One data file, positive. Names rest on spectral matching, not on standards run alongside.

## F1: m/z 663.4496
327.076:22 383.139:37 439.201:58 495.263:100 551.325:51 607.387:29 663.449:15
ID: Level 2: Tris(2,4-di-tert-butylphenyl)phosphate | C42H63O4P | [M+H]+ | CC(C)(C)c1ccc(OP(=O)(Oc2ccc(C(C)(C)C)cc2C(C)(C)C)Oc2ccc(C(C)(C)C)cc2C(C)(C)C)c(C(C)(C)C)c1. tR 12.1 min.
Peaks: 383.139 = C22H24O4P+ | 439.201 = C26H32O4P+ | 495.263 = C30H40O4P+ | 551.325 = C34H48O4P+ | 607.387 = C38H56O4P+ | 663.449 = C42H64O4P+ precursor

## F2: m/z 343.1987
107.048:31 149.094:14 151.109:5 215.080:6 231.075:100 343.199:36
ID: Composition C16H33NaO4P+; not identified further. This ion alone may not settle the call. Confidence 0.94. tR 12.1 min.
Peaks: 107.048 = C7H7O+ | 149.094 = C10H13O+ | 151.109 = C8H16NaO+ | 231.075 = C8H17NaO4P+ | 343.199 = C16H33NaO4P+ precursor

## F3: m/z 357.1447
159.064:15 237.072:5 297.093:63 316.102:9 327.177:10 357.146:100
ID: No confident match or formula. tR 12.8 min.

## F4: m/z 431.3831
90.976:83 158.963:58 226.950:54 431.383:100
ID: Unassigned. tR 12.8 min.

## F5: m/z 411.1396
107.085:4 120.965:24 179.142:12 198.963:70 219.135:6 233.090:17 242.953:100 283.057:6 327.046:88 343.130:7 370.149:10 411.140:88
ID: No annotation. tR 12.9 min.

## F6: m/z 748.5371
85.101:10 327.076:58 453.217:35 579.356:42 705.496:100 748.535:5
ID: Unassigned. tR 12.9 min.

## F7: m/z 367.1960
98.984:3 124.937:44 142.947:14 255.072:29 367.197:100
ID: Unassigned. tR 13.0 min.

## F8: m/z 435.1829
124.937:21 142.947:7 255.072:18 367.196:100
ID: No confident match or formula. tR 13.1 min.

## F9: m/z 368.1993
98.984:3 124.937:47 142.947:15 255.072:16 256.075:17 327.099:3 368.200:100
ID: No confident match or formula. tR 13.1 min.

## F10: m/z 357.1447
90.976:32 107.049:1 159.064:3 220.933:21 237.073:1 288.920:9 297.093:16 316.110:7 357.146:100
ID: Not annotated. tR 13.1 min.

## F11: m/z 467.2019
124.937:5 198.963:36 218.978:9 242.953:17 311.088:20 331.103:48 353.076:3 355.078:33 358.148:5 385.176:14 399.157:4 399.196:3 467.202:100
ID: No confident match or formula. tR 13.1 min.

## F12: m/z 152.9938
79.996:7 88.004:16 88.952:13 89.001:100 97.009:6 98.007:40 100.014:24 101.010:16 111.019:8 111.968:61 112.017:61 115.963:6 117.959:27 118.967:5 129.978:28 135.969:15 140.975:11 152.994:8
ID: No confident match or formula. tR 13.2 min.

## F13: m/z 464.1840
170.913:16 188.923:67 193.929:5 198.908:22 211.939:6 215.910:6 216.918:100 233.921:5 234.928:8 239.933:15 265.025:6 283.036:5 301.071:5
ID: No annotation. tR 13.2 min.

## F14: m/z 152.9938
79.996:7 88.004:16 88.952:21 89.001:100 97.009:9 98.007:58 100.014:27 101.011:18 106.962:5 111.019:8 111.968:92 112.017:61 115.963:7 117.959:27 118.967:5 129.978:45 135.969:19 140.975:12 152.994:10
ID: No confident match or formula. tR 13.3 min.

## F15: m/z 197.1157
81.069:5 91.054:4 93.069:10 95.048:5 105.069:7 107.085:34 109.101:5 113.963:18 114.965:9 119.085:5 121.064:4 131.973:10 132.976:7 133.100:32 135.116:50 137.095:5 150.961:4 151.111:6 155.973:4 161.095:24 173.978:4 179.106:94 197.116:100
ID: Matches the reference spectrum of Loliolide. Formula C11H16O3, ion [M+H]+, structure C1C(O)CC(C)(C)C2=CC(=O)OC12C. tR 13.6 min.
Peaks: 81.069 = C6H9+ | 91.054 = C7H7+ | 93.069 = C7H9+ | 95.048 = C6H7O+ | 105.069 = C8H9+ | 107.085 = C8H11+ | 109.101 = C8H13+ | 119.085 = C9H11+ | 121.064 = C8H9O+ | 133.100 = C10H13+ | 135.116 = C10H15+ | 137.095 = C9H13O+ | 151.111 = C10H15O+ | 161.095 = C11H13O+ | 179.106 = C11H15O2+ | 197.116 = C11H17O3+ precursor

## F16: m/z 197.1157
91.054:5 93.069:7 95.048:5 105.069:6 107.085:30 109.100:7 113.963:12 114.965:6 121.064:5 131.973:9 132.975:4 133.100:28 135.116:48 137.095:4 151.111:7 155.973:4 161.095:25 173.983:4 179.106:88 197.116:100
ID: Neutral formula C11H16O3 ([M+H]+); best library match Loliolide, SMILES CC1(C)CC(O)CC2(C)OC(=O)C=C12. tR 13.7 min.
Peaks: 91.054 = C7H7+ | 93.069 = C7H9+ | 95.048 = C6H7O+ | 105.069 = C8H9+ | 107.085 = C8H11+ | 109.100 = C8H13+ | 121.064 = C8H9O+ | 133.100 = C10H13+ | 135.116 = C10H15+ | 137.095 = C9H13O+ | 151.111 = C10H15O+ | 161.095 = C11H13O+ | 179.106 = C11H15O2+ | 197.116 = C11H17O3+ precursor

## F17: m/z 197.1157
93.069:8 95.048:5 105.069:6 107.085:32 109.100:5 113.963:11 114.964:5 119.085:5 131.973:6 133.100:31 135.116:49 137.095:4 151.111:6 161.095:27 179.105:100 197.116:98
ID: Loliolide, C11H16O3, [M+H]+, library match (level 2). SMILES CC1(C)CC(O)CC2(C)OC(=O)C=C12. tR 13.8 min.
Peaks: 93.069 = C7H9+ | 95.048 = C6H7O+ | 105.069 = C8H9+ | 107.085 = C8H11+ | 109.100 = C8H13+ | 119.085 = C9H11+ | 133.100 = C10H13+ | 135.116 = C10H15+ | 137.095 = C9H13O+ | 151.111 = C10H15O+ | 161.095 = C11H13O+ | 179.105 = C11H15O2+ | 197.116 = C11H17O3+ precursor

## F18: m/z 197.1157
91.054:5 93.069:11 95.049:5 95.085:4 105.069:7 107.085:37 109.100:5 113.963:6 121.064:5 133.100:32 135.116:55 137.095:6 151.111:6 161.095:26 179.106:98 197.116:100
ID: Putatively Loliolide (C11H16O3, [M+H]+): CC1(C)CC(O)CC2(C)OC(=O)C=C12. tR 13.9 min.
Peaks: 91.054 = C7H7+ | 93.069 = C7H9+ | 95.049 = C6H7O+ | 95.085 = C7H11+ | 105.069 = C8H9+ | 107.085 = C8H11+ | 109.100 = C8H13+ | 121.064 = C8H9O+ | 133.100 = C10H13+ | 135.116 = C10H15+ | 137.095 = C9H13O+ | 151.111 = C10H15O+ | 161.095 = C11H13O+ | 179.106 = C11H15O2+ | 197.116 = C11H17O3+ precursor

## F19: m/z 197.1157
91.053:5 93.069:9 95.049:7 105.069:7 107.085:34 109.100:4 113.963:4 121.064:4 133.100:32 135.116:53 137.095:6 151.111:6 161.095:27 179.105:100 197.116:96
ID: [M+H]+, C11H16O3, CC1(C)CC(O)CC2(C)OC(=O)C=C12, Loliolide [level 2]. tR 14.0 min.
Peaks: 91.053 = C7H7+ | 93.069 = C7H9+ | 95.049 = C6H7O+ | 105.069 = C8H9+ | 107.085 = C8H11+ | 109.100 = C8H13+ | 121.064 = C8H9O+ | 133.100 = C10H13+ | 135.116 = C10H15+ | 137.095 = C9H13O+ | 151.111 = C10H15O+ | 161.095 = C11H13O+ | 179.105 = C11H15O2+ | 197.116 = C11H17O3+ precursor

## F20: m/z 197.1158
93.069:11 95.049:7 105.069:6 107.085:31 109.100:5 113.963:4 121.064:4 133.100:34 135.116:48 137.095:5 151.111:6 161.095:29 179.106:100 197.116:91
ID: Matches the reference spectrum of Loliolide. Formula C11H16O3, ion [M+H]+, structure CC1(C)CC(O)CC2(C)OC(=O)C=C12. tR 14.1 min.
Peaks: 93.069 = C7H9+ | 95.049 = C6H7O+ | 105.069 = C8H9+ | 107.085 = C8H11+ | 109.100 = C8H13+ | 121.064 = C8H9O+ | 133.100 = C10H13+ | 135.116 = C10H15+ | 137.095 = C9H13O+ | 151.111 = C10H15O+ | 161.095 = C11H13O+ | 179.106 = C11H15O2+ | 197.116 = C11H17O3+ precursor

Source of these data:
Source given for the study: environmental samples
Mass spectrometer: Q Exactive
Sample: time: time point B; setting: BEAST 2018 mesocosm experiment; material: sea spray aerosol; bloom: 2
Project: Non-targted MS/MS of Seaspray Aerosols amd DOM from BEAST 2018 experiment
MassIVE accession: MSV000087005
